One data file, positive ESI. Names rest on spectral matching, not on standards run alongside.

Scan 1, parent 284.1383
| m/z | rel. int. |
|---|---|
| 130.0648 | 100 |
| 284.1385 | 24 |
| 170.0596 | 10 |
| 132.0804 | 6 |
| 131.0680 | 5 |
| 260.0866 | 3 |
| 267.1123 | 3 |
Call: [M+H]+ of C16H17N3O2. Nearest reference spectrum cyclo(L-Trp-L-Pro), c1ccc2[nH]cc(CC3NC(=O)C4CCCN4C3=O)c2c1; the fit is partial, so an isomer is as likely. tR 3.3 min.
Annotated peaks: 284.1385 C16H18N3O2+ (precursor); 170.0596 C11H8NO+; 132.0804 C9H10N+; 130.0648 C9H8N+

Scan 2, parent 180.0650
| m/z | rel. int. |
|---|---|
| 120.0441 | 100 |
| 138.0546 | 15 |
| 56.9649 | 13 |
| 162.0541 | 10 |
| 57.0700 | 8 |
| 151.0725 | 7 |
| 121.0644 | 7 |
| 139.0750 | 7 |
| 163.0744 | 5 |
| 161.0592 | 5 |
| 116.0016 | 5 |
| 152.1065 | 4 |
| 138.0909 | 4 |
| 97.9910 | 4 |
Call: Ion C9H10NO3+, likely [M+H]+ of C9H9NO3; structure open. tR 3.3 min.
Candidates for C9H9NO3 [M+H]+, with the chance of each: N-Acetylanthranilic acid, CC(=O)Nc1ccccc1C(=O)O (0.52); 1-(3-hydroxy-3H-2,1-benzoxazol-1-yl)ethanone, CC(=O)N1OC(O)c2ccccc21 (0.07); something else (0.41)
Annotated peaks: 162.0541 C9H8NO2+ (loss of H2O); 138.0546 C7H8NO2+ (loss of C2H2O); 121.0644 C8H9O+ (loss of CHNO2); 120.0441 C7H6NO+ (loss of C2H4O2)

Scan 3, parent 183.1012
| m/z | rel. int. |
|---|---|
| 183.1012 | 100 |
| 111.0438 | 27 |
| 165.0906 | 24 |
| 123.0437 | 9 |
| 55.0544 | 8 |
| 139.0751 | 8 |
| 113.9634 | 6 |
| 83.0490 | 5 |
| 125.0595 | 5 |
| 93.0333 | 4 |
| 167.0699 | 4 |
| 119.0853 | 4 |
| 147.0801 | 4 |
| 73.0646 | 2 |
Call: The ion is C10H15O3+. tR 3.3 min.
Annotated peaks: 183.1012 C10H15O3+ (precursor); 167.0699 C9H11O3+ (loss of CH4); 165.0906 C10H13O2+ (loss of H2O); 147.0801 C10H11O+ (loss of 2 H2O); 139.0751 C8H11O2+ (loss of C2H4O); 125.0595 C7H9O2+ (loss of C3H6O); 123.0437 C7H7O2+ (loss of C3H8O); 119.0853 C9H11+ (loss of CH2O2 + H2O); 111.0438 C6H7O2+ (loss of C4H8O); 93.0333 C6H5O+ (loss of C4H10O2); 83.0490 C5H7O+; 73.0646 C4H9O+; 55.0544 C4H7+

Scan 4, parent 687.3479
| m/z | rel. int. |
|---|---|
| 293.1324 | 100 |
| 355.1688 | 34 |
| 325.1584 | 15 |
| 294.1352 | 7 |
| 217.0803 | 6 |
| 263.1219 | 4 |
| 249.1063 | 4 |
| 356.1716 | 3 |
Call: Ion C24H48N12NaO10+, likely [2M+Na]+ of C12H24N6O5; structure open. This ion alone may not settle the call. tR 3.3 min.
Annotated peaks: 263.1219 C9H16N6NaO2+; 217.0803 C7H10N6NaO+

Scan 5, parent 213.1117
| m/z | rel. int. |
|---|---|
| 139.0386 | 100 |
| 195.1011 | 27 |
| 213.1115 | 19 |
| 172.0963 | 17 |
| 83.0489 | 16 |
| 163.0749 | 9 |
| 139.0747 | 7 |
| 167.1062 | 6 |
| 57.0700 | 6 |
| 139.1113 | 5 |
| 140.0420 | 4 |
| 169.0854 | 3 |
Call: The ion is C11H17O4+. tR 3.4 min.
Annotated peaks: 213.1115 C11H17O4+ (precursor); 195.1011 C11H15O3+ (loss of H2O); 167.1062 C10H15O2+ (loss of CH2O2); 163.0749 C10H11O2+ (loss of CH6O2); 139.1113 C9H15O+ (loss of C2H2O3); 139.0747 C8H11O2+ (loss of C3H6O2); 139.0386 C7H7O3+ (loss of C4H10O); 83.0489 C5H7O+; 57.0700 C4H9+

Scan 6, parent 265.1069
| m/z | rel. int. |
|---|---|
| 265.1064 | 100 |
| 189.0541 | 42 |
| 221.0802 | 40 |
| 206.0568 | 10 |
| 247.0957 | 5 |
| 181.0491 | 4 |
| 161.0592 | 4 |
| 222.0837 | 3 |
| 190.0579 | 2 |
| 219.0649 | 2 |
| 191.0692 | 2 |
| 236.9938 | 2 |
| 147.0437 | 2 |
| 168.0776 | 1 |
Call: Ion C14H17O5+, likely [M+H]+ of C14H16O5; structure open. tR 3.4 min.
Annotated peaks: 265.1064 C14H17O5+ (precursor); 247.0957 C14H15O4+ (loss of H2O); 221.0802 C12H13O4+ (loss of C2H4O); 219.0649 C12H11O4+ (loss of C2H6O); 206.0568 C11H10O4+•; 191.0692 C11H11O3+ (loss of C3H6O2); 189.0541 C11H9O3+ (loss of C3H8O2); 181.0491 C9H9O4+ (loss of C5H8O); 161.0592 C10H9O2+

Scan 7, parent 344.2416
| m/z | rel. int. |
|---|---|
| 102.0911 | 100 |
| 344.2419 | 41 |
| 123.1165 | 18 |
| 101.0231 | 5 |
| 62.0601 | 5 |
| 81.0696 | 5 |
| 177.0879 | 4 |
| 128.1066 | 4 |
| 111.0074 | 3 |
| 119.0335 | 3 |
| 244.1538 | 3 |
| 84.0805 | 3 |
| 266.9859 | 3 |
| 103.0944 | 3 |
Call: Ion C18H34NO5+, likely [M+H]+ of C18H33NO5; structure open. tR 3.4 min.
Candidates for C18H33NO5 [M+H]+, with the chance of each: CCCOC(=O)CCC(=O)OC1CC(C)(C)N(CCO)C(C)(C)C1 (in silico) (0.07); CC(C)OC(=O)CCC(=O)OC1CC(C)(C)N(CCO)C(C)(C)C1 (in silico) (0.04); something else (0.89)
Annotated peaks: 344.2419 C18H34NO5+ (precursor); 128.1066 C7H14NO+; 123.1165 C9H15+; 102.0911 C5H12NO+; 101.0231 C4H5O3+; 81.0696 C6H9+; 62.0601 C2H8NO+

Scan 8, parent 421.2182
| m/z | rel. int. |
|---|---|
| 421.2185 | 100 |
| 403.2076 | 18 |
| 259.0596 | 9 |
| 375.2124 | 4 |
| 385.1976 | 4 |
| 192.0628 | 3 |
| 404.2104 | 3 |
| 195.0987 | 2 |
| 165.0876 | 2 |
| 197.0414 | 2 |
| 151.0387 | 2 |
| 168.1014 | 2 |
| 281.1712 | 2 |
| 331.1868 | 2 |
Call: Ion C21H34NaO7+, likely [M+Na]+ of C21H34O7; structure open. tR 3.5 min.
Annotated peaks: 421.2185 C21H34NaO7+ (precursor); 403.2076 C21H32NaO6+ (loss of H2O); 375.2124 C20H32NaO5+ (loss of CH2O2); 331.1868 C18H28NaO4+ (loss of C3H6O3); 281.1712 C14H26NaO4+; 197.0414 C7H10NaO5+; 195.0987 C9H16NaO3+; 165.0876 C8H14NaO2+; 151.0387 C8H7O3+

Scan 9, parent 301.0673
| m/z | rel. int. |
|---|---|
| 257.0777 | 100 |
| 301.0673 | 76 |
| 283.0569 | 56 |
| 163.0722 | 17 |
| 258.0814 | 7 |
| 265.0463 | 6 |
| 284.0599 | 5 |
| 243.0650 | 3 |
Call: Ion C14H14NaO6+, likely [M+Na]+ of C14H14O6; structure open. tR 3.5 min.
Candidates for C14H14O6 [M+Na]+, with the chance of each: Alternarienonic acid, COc1cc(O)c(C(=O)O)c(C2=C(C)CC(O)C2=O)c1 (0.12); COc1cc(O)c2c(c1)C(C(=O)O)=C(C)CC(O)C2=O (0.03); something else (0.85)
Annotated peaks: 301.0673 C14H14NaO6+ (precursor); 283.0569 C14H12NaO5+ (loss of H2O); 257.0777 C13H14NaO4+ (loss of CO2)

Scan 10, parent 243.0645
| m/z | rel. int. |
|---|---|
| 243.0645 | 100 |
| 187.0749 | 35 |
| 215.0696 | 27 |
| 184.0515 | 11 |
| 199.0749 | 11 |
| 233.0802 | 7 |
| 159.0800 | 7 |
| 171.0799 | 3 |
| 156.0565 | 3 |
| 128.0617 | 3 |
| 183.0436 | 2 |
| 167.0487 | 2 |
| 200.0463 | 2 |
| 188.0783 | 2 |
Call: The ion is C14H11O4+. tR 3.5 min.
Annotated peaks: 243.0645 C14H11O4+ (precursor); 215.0696 C13H11O3+ (loss of CO); 199.0749 C13H11O2+ (loss of CO2); 187.0749 C12H11O2+ (loss of C2O2); 184.0515 C12H8O2+•; 183.0436 C12H7O2+ (loss of C2H4O2); 171.0799 C12H11O+ (loss of C2O3); 167.0487 C12H7O+ (loss of C2H4O3); 159.0800 C11H11O+ (loss of C3O3)

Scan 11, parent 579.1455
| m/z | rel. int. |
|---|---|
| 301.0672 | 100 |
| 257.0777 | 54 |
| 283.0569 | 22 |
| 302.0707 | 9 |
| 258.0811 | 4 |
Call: The ion is C28H28NaO12+. tR 3.5 min.
Annotated peaks: 301.0672 C14H14NaO6+; 283.0569 C14H12NaO5+; 257.0777 C13H14NaO4+

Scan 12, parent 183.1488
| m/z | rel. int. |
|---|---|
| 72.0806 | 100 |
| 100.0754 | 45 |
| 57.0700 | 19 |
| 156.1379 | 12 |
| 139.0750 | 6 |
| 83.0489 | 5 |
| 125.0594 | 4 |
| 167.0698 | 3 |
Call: The ion is C10H19N2O+. tR 3.6 min.
Annotated peaks: 156.1379 C9H18NO+ (loss of HCN); 100.0754 C5H10NO+ (loss of C5H9N); 83.0489 C5H7O+; 72.0806 C4H10N+; 57.0700 C4H9+

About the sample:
Organism: Alternaria
Instrument: Q Exactive
Time: 3 weeks
Method: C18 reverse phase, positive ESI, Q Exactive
Extract: ethyl acetate
Material: fungal culture extract
Data set: Chemical and Genetic Fungal Diversity
Keywords: LCMS, ALTERNARIA
